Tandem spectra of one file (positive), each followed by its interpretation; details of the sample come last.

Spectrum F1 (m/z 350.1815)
	83.0493: 15 C5H7O+
	95.0856: 13 C7H11+
	97.0649: 100 C6H9O+
	99.0442: 47 C5H7O2+
	101.0599: 41 C5H9O2+
	109.0650: 21 C7H9O+
	111.0806: 19 C7H11O+
	113.0599: 21 C6H9O2+
	115.0756: 43 C6H11O2+
	123.0807: 25
What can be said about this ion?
C15H28NO8+; most likely C15H24O8 as [M+NH4]+. No structure assigned. Retention time: 3.1 min.

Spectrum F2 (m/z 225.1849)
	69.0702: 14 C5H9+
	95.0856: 12 C7H11+
	107.0856: 24 C8H11+
	109.1013: 24 C8H13+
	119.0858: 17 C9H11+
	121.1014: 24
	123.0806: 11
	123.1170: 12 C9H15+
	149.1326: 100 C11H17+ (loss of C3H8O2)
	150.1359: 13
Identity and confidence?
C14H25O2+; most likely C14H24O2 as [M+H]+. No structure assigned. Retention time: 3.8 min.

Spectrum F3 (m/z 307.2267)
	69.0702: 66 C5H9+
	83.0858: 47 C6H11+
	90.9767: 36
	95.0856: 54 C7H11+
	97.1012: 49 C7H13+
	109.1014: 100 C8H13+
	111.0442: 72 C6H7O2+
	121.1014: 56
	123.0807: 63
	123.1172: 46 C9H15+
Identity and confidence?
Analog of FA 18:4; mass difference +30.0106, +CH2O. (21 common, 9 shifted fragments) Formula C19H30O3, [M+H]+. Treat the relationship as a lead only. Retention time: 5.1 min.

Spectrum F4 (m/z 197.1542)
	95.0856: 67 C7H11+
	109.1014: 38 C8H13+ (loss of C4H8O2)
	119.0858: 22 C9H11+ (loss of C3H10O2)
	121.1014: 65
	123.0807: 100
	123.1170: 37 C9H15+ (loss of C3H6O2)
	137.0965: 76
	139.0757: 35 C8H11O2+ (loss of C4H10)
	161.1326: 28 C12H17+ (loss of 2 H2O)
	179.1433: 23 C12H19O+ (loss of H2O)
Best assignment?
Ion formula C12H21O2+; adduct and structure open. Retention time: 3.8 min.

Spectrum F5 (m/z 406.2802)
	95.0856: 63 C7H11+
	97.0649: 100 C6H9O+
	99.0442: 67 C5H7O2+
	99.0805: 40 C6H11O+
	101.0598: 45 C5H9O2+
	109.1014: 37 C8H13+
	111.0806: 40 C7H11O+
	113.0599: 50 C6H9O2+
	121.1014: 32
	123.0807: 68
Annotation?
C20H40NO7+; most likely C20H36O7 as [M+NH4]+. No structure assigned. Retention time: 4.4 min.

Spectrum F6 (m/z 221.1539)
	107.0857: 8 C8H11+
	113.0599: 15 C6H9O2+
	119.0859: 10 C9H11+
	121.1014: 25
	123.0807: 100
	124.0840: 7
	145.1015: 8 C11H13+ (loss of C3H8O2)
	147.1171: 9 C11H15+ (loss of C3H6O2)
	159.1171: 7 C12H15+ (loss of C2H6O2)
	163.1118: 23 C11H15O+ (loss of C3H6O)
Best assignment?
Ion formula C14H21O2+; adduct and structure open. Retention time: 3.5 min.

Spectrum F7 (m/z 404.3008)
	67.0546: 67 C5H7+
	81.0701: 100 C6H9+
	93.0700: 78 C7H9+
	95.0856: 89 C7H11+
	97.0649: 64 C6H9O+
	107.0857: 57 C8H11+
	109.1014: 62 C8H13+
	121.1014: 65
	149.1327: 51 C11H17+
	261.2216: 68 C18H29O+
Best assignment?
C21H42NO6+; most likely C21H38O6 as [M+NH4]+. No structure assigned. Retention time: 5.1 min.

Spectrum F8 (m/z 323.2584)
	69.0703: 38 C5H9+
	83.0857: 29 C6H11+
	95.0856: 63 C7H11+
	109.1014: 100 C8H13+
	111.0443: 28
	121.1015: 41
	123.0807: 70
	123.1171: 58 C9H15+
	135.1173: 30 C10H15+
	151.1484: 38 C11H19+
Which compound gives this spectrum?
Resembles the [M+H]+ spectrum of FA 18:3;O (m/z 295.2268); the precursor differs by +C2H4. (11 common, 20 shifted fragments) Likely C20H34O3, observed as [M+H]+. The link is tentative. Retention time: 5.2 min.

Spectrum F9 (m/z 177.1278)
	93.0700: 24 C7H9+ (loss of C5H8O)
	107.0857: 49 C8H11+ (loss of C4H6O)
	119.0858: 100 C9H11+ (loss of C3H6O)
	121.1014: 69
	133.1016: 18 C10H13+ (loss of C2H4O)
	135.1172: 52 C10H15+ (loss of C2H2O)
	137.0966: 81
	149.1328: 27 C11H17+ (loss of CO)
	159.1170: 88 C12H15+ (loss of H2O)
	177.1277: 72 precursor
What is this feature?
Ion formula C12H17O+; adduct and structure open. Retention time: 3.6 min.

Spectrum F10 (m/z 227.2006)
	69.0702: 65 C5H9+
	95.0856: 100 C7H11+
	107.0857: 37 C8H11+
	109.1014: 95 C8H13+
	121.1014: 64
	123.1170: 46 C9H15+
	135.1171: 47
	149.1327: 51 C11H17+ (loss of C3H10O2)
	151.1483: 78 C11H19+ (loss of C3H8O2)
	191.1798: 60 C14H23+ (loss of 2 H2O)
What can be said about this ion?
Ion formula C14H27O2+; adduct and structure open. Retention time: 4.8 min.

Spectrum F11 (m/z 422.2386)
	95.0856: 21 C7H11+
	97.0649: 100 C6H9O+
	99.0442: 29 C5H7O2+
	101.0598: 54 C5H9O2+
	109.0650: 34 C7H9O+
	113.0599: 20 C6H9O2+
	115.0756: 52 C6H11O2+
	123.0807: 60
	125.0600: 22 C7H9O2+
	169.0861: 37 C9H13O3+
Identity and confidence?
C19H36NO9+; most likely C19H32O9 as [M+NH4]+. No structure assigned. Retention time: 2.9 min.

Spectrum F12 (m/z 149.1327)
	55.0548: 18 C4H7+ (loss of C7H10)
	69.0702: 31 C5H9+ (loss of C6H8)
	93.0700: 48 C7H9+ (loss of C4H8)
	100.0244: 35
	107.0857: 100 C8H11+ (loss of C3H6)
	109.1013: 16 C8H13+ (loss of C3H4)
	110.0089: 13
	121.1014: 54
	128.0195: 83
	149.1327: 59 precursor
Best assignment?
Ion formula C11H17+; adduct and structure open. Retention time: 3.8 min.

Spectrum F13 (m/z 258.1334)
	74.0967: 11
	83.0493: 10 C5H7O+
	97.0649: 13 C6H9O+
	109.0650: 6 C7H9O+
	111.0442: 9 C6H7O2+
	113.0598: 100 C6H9O2+
	123.0806: 14
	137.0965: 7
	167.0704: 9 C9H11O3+ (loss of C3H9NO2)
	223.0965: 10 C12H15O4+ (loss of H2O + NH3)
Annotation?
Ion formula C12H20NO5+; adduct and structure open. Retention time: 2.7 min.

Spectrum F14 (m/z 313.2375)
	69.0703: 45 C5H9+
	83.0858: 40 C6H11+
	95.0856: 65 C7H11+
	97.0649: 41 C6H9O+
	107.0856: 45 C8H11+
	109.1014: 100 C8H13+
	121.1015: 44
	123.1170: 55 C9H15+
	277.2164: 50 C18H29O2+ (loss of 2 H2O)
	295.2270: 88 C18H31O3+ (loss of H2O)
Which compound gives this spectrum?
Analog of FA 18:3;O; mass difference +18.0106, +H2O. 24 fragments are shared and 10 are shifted. Ion formula C18H33O4+. The scaffold is a hypothesis. Retention time: 5.1 min.

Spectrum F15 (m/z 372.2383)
	95.0856: 45 C7H11+
	97.0649: 61 C6H9O+
	99.0441: 43 C5H7O2+
	99.0805: 57 C6H11O+
	109.1013: 58 C8H13+
	111.0806: 44 C7H11O+
	113.0598: 71 C6H9O2+
	121.1014: 43
	123.0807: 100
	127.0756: 73 C7H11O2+
What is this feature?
Ion formula C19H34NO6+; adduct and structure open. Retention time: 4.4 min.

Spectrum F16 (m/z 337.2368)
	95.0856: 48 C7H11+
	107.0857: 30 C8H11+
	109.1013: 72 C8H13+
	121.1014: 35
	123.0807: 100
	123.1171: 44 C9H15+
	135.1172: 32 C10H15+
	149.1325: 33 C11H17+
	319.2245: 48
	337.2360: 41 precursor
Identity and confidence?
Ion formula C20H33O4+; adduct and structure open. Retention time: 4.9 min.

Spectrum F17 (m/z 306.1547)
	97.0649: 100 C6H9O+
	101.0598: 58 C5H9O2+
	109.0650: 52 C7H9O+
	115.0756: 78 C6H11O2+
	123.0807: 57
	137.0965: 47
	167.0704: 56 C9H11O3+
	169.0861: 66 C9H13O3+
	185.0813: 79 C9H13O4+
	225.1124: 54 C12H17O4+ (loss of CH7NO3)
Identity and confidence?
Ion formula C13H24NO7+; adduct and structure open. Retention time: 2.2 min.

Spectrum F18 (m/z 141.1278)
	55.0548: 30 C4H7+ (loss of C5H10O)
	81.0701: 25 C6H9+ (loss of C3H8O)
	83.0857: 100 C6H11+ (loss of C3H6O)
	85.0649: 10 C5H9O+ (loss of C4H8)
	95.0856: 18 C7H11+ (loss of C2H6O)
	99.0805: 11 C6H11O+ (loss of C3H6)
	113.9639: 21
	123.0807: 10
	123.1171: 67 C9H15+ (loss of H2O)
	141.1278: 9 precursor
Best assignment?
Ion formula C9H17O+; adduct and structure open. Retention time: 4.1 min.

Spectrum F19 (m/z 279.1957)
	69.0702: 28 C5H9+
	83.0857: 22 C6H11+
	95.0856: 61 C7H11+
	107.0856: 39 C8H11+
	109.1013: 66 C8H13+
	121.1014: 49
	123.0806: 100
	123.1170: 34 C9H15+
	135.1172: 48 C10H15+
	163.1117: 28
What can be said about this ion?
Level 3: related to the [M+H]+ ion of b-Caryophyllene oxide, C=C1CCC2OC2(C)CCC2C1CC2(C)C, with +C2H2O2 (+58.0055 Da). (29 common, 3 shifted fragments) That gives C17H26O3 ([M+H]+). Treat the relationship as a lead only. Retention time: 4.7 min.

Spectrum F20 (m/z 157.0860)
	57.0340: 14 C3H5O+
	69.0702: 17 C5H9+ (loss of C3H4O3)
	73.0651: 15 C4H9O+ (loss of C4H4O2)
	85.0286: 69 C4H5O2+ (loss of C4H8O)
	97.0649: 47 C6H9O+ (loss of C2H4O2)
	99.0442: 100 C5H7O2+ (loss of C3H6O)
	101.0599: 13 C5H9O2+ (loss of C3H4O)
	106.9921: 12
	125.0028: 12
	125.0601: 13 C7H9O2+ (loss of CH4O)
Best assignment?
Ion formula C8H13O3+; adduct and structure open. Retention time: 3.9 min.

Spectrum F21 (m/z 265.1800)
	69.0702: 46 C5H9+
	95.0856: 36 C7H11+
	109.0650: 51 C7H9O+
	109.1014: 47 C8H13+
	121.1014: 50
	123.0807: 100
	137.0965: 55
	169.0861: 49 C9H13O3+ (loss of C7H12)
	247.1693: 39 C16H23O2+ (loss of H2O)
	265.1798: 33 precursor
Identity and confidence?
Ion formula C16H25O3+; adduct and structure open. Retention time: 4.3 min.

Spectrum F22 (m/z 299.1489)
	97.0649: 75 C6H9O+
	99.0441: 45 C5H7O2+
	109.0650: 63 C7H9O+
	111.0443: 59 C6H7O2+
	113.0599: 75 C6H9O2+
	123.0807: 100
	177.0913: 43 C11H13O2+
	179.1070: 60 C11H15O2+
	195.1021: 47 C11H15O3+
	237.1122: 52 C13H17O4+ (loss of C2H6O2)
What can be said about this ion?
Ion formula C15H23O6+; adduct and structure open. This ion alone may not settle the call. Retention time: 3.0 min.

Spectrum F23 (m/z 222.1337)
	57.0340: 100 C3H5O+
	59.0496: 73 C3H7O+
	75.0444: 48 C3H7O2+
	95.0856: 27 C7H11+
	97.0649: 44 C6H9O+
	101.0599: 54 C5H9O2+
	109.0652: 19 C7H9O+
	113.0599: 22 C6H9O2+
	123.0807: 30
	127.0757: 49 C7H11O2+ (loss of C2H9NO3)
Which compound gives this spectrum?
C9H20NO5+; most likely C9H16O5 as [M+NH4]+. No structure assigned. Retention time: 2.5 min.

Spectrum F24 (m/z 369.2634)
	69.0702: 31 C5H9+
	95.0856: 48 C7H11+
	97.0649: 60 C6H9O+
	99.0442: 58 C5H7O2+
	107.0856: 27 C8H11+
	109.1014: 72 C8H13+
	121.1014: 47
	123.0807: 100
	123.1171: 50 C9H15+
	137.0964: 29
Best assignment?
C21H37O5+; most likely C21H36O5 as [M+H]+. No structure assigned. Retention time: 4.9 min.

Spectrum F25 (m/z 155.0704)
	81.0701: 47 C6H9+ (loss of C2H2O3)
	95.0856: 79
	97.0649: 37 C6H9O+ (loss of C2H2O2)
	99.0442: 31 C5H7O2+ (loss of C3H4O)
	109.0650: 100 C7H9O+ (loss of CH2O2)
	113.0963: 41
	113.9639: 48
	123.0807: 50
	137.0966: 50
	155.0705: 28 precursor
What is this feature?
Ion formula C8H11O3+; adduct and structure open. May be an in-source fragment. Retention time: 1.8 min.

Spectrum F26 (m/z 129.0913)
	55.0548: 62 C4H7+ (loss of C3H6O2)
	69.0702: 44 C5H9+ (loss of C2H4O2)
	71.0495: 18 C4H7O+ (loss of C3H6O)
	73.0651: 16 C4H9O+ (loss of C3H4O)
	83.0857: 100 C6H11+ (loss of CH2O2)
	85.0649: 12 C5H9O+ (loss of C2H4O)
	87.0041: 11
	97.0649: 18 C6H9O+ (loss of CH4O)
	111.0806: 21 C7H11O+ (loss of H2O)
	129.0912: 20 precursor
Identity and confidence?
C7H13O2+; most likely C7H12O2 as [M+H]+. No structure assigned. Retention time: 2.3 min.

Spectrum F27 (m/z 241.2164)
	69.0702: 83 C5H9+
	95.0856: 77 C7H11+
	107.0856: 48 C8H11+
	109.1014: 100 C8H13+
	121.1013: 76
	123.0807: 35
	123.1171: 66 C9H15+
	135.1171: 52
	149.1328: 44
	163.1483: 39 C12H19+ (loss of C3H10O2)
Which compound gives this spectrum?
Ion formula C15H29O2+; adduct and structure open. Retention time: 5.2 min.

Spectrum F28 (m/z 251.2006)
	69.0702: 33 C5H9+
	83.0857: 60 C6H11+
	95.0856: 55 C7H11+
	107.0856: 48 C8H11+
	109.1013: 100 C8H13+
	119.0857: 36 C9H11+
	121.1014: 50
	123.0807: 94
	135.1171: 39 C10H15+
	149.1326: 40 C11H17+
Best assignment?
Ion formula C16H27O2+; adduct and structure open. Retention time: 4.3 min.

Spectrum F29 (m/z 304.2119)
	55.0548: 55 C4H7+
	59.0496: 100 C3H7O+
	69.0703: 84 C5H9+
	73.0651: 98 C4H9O+
	95.0856: 57 C7H11+
	97.0649: 91 C6H9O+
	101.0598: 80 C5H9O2+
	109.1014: 47 C8H13+
	115.0756: 46 C6H11O2+
	123.0807: 45
What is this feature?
Best ion formula, uncertain: C15H30NO5+. Retention time: 4.6 min.

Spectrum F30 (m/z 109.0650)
	67.0546: 7 C5H7+ (loss of C2H2O)
	69.0338: 7 C4H5O+ (loss of C3H4)
	79.0544: 64 C6H7+ (loss of CH2O)
	80.0578: 4
	81.0700: 100 C6H9+ (loss of CO)
	82.0653: 4
	82.0734: 6
	87.0041: 20
	105.0034: 4
	109.0650: 57 precursor
Which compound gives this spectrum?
Ion formula C7H9O+; adduct and structure open. Retention time: 2.4 min.

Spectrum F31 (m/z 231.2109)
	95.0856: 47 C7H11+
	97.0649: 35
	107.0857: 91 C8H11+
	109.1014: 95 C8H13+
	121.1014: 50
	123.0806: 30
	123.1171: 75 C9H15+
	135.1171: 59 C10H15+ (loss of C7H12)
	175.1485: 37 C13H19+ (loss of C4H8)
	231.2109: 100 precursor
Identity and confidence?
Ion formula C17H27+; adduct and structure open. Retention time: 4.7 min.
Ranked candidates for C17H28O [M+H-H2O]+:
OC1(C2CCC3CCCCC3C2)C2CCCCC21 0.10
8-(cyclohepten-1-yl)spiro[4.5]decan-8-ol, OC1(C2=CCCCCC2)CCC2(CCCC2)CC1 0.05
di(cycloocten-1-yl)methanol, OC(C1=CCCCCCC1)C1=CCCCCCC1 0.04
other 0.81

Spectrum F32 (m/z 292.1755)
	97.0650: 46 C6H9O+
	109.0651: 30 C7H9O+
	111.0806: 25 C7H11O+
	113.0599: 69 C6H9O2+
	115.0756: 100 C6H11O2+
	127.0758: 23 C7H11O2+
	147.0444: 22 C9H7O2+
	153.0912: 19 C9H13O2+
	193.1232: 27 C12H17O2+ (loss of CH9NO4)
	239.1281: 34 C13H19O4+ (loss of 2 H2O + NH3)
Best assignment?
Best ion formula, uncertain: C13H26NO6+. Retention time: 1.7 min.

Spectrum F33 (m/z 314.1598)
	109.0650: 46 C7H9O+
	111.0442: 56 C6H7O2+
	167.1069: 100 C10H15O2+
	209.1176: 71 C12H17O3+
	219.1017: 39 C13H15O3+ (loss of C2H9NO3)
	251.1278: 61 C14H19O4+ (loss of CH5NO2)
	261.1122: 45 C15H17O4+ (loss of 2 H2O + NH3)
	279.1229: 46 C15H19O5+ (loss of H2O + NH3)
	281.1385: 38
	297.1333: 38 C15H21O6+ (loss of NH3)
What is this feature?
Ion formula C15H24NO6+; adduct and structure open. Retention time: 2.8 min.

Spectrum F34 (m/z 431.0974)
	97.0649: 11 C6H9O+
	99.0441: 7 C5H7O2+
	101.0598: 6 C5H9O2+
	109.0650: 7 C7H9O+
	111.0806: 8 C7H11O+
	113.0598: 5 C6H9O2+
	123.0807: 10
	169.0861: 8 C9H13O3+
	255.0652: 100 C15H11O4+
	256.0685: 17
Best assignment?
C21H19O10+; most likely C21H18O10 as [M+H]+. No structure assigned. Retention time: 3.5 min.

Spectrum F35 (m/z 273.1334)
	97.0649: 39 C6H9O+
	101.0598: 47 C5H9O2+
	109.0650: 89 C7H9O+
	111.0442: 54 C6H7O2+
	123.0807: 41
	127.0757: 33 C7H11O2+
	151.0756: 35 C9H11O2+
	153.0548: 40 C8H9O3+
	169.0861: 100 C9H13O3+
	211.0968: 42 C11H15O4+ (loss of C2H6O2)
Which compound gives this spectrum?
C13H21O6+; most likely C13H20O6 as [M+H]+. No structure assigned. Retention time: 2.4 min.

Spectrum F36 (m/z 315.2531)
	69.0702: 49 C5H9+
	81.0700: 32 C6H9+
	83.0856: 42 C6H11+
	95.0856: 62 C7H11+
	97.0649: 31 C6H9O+
	109.1013: 100 C8H13+
	121.1014: 31
	123.1170: 80 C9H15+
	149.1327: 75 C11H17+
	269.2477: 33
What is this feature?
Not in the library, but it fragments like FA 18:2;O offset by +18.0106 = +H2O. (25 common, 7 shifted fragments) That gives C18H35O4+. The link is tentative. Retention time: 5.0 min.

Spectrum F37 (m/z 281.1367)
	95.0856: 27 C7H11+
	97.0649: 35 C6H9O+
	99.0442: 45 C5H7O2+
	109.0650: 38 C7H9O+
	111.0442: 29 C6H7O2+
	113.0599: 38 C6H9O2+
	121.1015: 30
	123.0807: 100
	137.0966: 28
	281.1362: 90 precursor
What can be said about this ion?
Ion formula C13H22NaO5+; adduct and structure open. This ion alone may not settle the call. Retention time: 3.3 min.

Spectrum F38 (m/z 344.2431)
	85.0285: 100 C4H5O2+
	95.0856: 41 C7H11+
	97.0649: 49 C6H9O+
	99.0442: 35 C5H7O2+
	109.1014: 44 C8H13+
	111.0806: 32 C7H11O+
	113.0599: 43 C6H9O2+
	121.1014: 40
	123.0807: 71
	251.1642: 31 C15H23O3+ (loss of C3H11NO2)
Which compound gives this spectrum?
Lipid: CAR 11:1;O (C18H33NO5, [M+H]+). Retention time: 4.4 min.

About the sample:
Source: Mus musculus
Acquired on: Q Exactive
Preparation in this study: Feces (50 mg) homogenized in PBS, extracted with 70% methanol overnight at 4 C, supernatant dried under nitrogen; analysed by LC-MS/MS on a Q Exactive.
Treatment: mono-colonized with Prevotella copri
Material: feces
Title: Mono-Colonized GF Reporter Mice
